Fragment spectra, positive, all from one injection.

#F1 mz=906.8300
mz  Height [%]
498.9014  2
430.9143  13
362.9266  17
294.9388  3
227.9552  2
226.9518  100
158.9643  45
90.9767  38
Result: No annotation. Elutes at 11.8 min.

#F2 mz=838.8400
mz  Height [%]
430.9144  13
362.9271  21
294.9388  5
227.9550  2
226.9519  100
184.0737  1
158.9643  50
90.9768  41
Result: Unknown. Elutes at 11.8 min.

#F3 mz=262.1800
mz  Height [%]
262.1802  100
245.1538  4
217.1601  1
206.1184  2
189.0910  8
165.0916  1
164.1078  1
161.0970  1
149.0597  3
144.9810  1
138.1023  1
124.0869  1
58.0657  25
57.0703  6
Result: Ion formula C16H24NO2+; adduct and structure open. Confidence 1.00. Elutes at 11.8 min.
Peak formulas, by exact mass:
- 57.0703 C4H9+
- 58.0657 C3H8N+
- 149.0597 C9H9O2+
- 164.1078 C10H14NO+
- 165.0916 C10H13O2+
- 189.0910 C12H13O2+
- 206.1184 C12H16NO2+
- 245.1538 C16H21O2+
- 262.1802 precursor

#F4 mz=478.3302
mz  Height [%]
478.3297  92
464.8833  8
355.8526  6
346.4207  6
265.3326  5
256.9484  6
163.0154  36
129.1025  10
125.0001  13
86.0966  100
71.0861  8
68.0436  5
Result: Ion formula C24H49NO6P+; adduct and structure open. Class: Glycerophospholipids. Confidence 1.00. Elutes at 11.9 min.
Peak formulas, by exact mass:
- 71.0861 C5H11+
- 86.0966 C5H12N+
- 125.0001 C2H6O4P+
- 163.0154 C5H8O4P+
- 478.3297 precursor

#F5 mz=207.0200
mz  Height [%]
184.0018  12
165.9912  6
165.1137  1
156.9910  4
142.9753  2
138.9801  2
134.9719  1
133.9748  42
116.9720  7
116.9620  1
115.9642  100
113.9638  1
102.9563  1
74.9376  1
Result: Not annotated. Elutes at 11.8 min.

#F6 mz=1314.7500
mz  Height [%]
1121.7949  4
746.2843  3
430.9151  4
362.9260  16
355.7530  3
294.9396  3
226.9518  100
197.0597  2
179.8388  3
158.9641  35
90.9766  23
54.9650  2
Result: Unassigned. Elutes at 11.8 min.

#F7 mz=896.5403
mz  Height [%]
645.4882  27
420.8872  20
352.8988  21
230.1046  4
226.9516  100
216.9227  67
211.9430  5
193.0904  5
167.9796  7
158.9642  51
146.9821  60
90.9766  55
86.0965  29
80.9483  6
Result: Unknown. Elutes at 11.8 min.

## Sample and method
Organism or sample type: Mus musculus
MS platform: Q Exactive
Run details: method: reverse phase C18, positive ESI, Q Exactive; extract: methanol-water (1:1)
Data set: ABX 3D Mouse Plates 1-16
MassIVE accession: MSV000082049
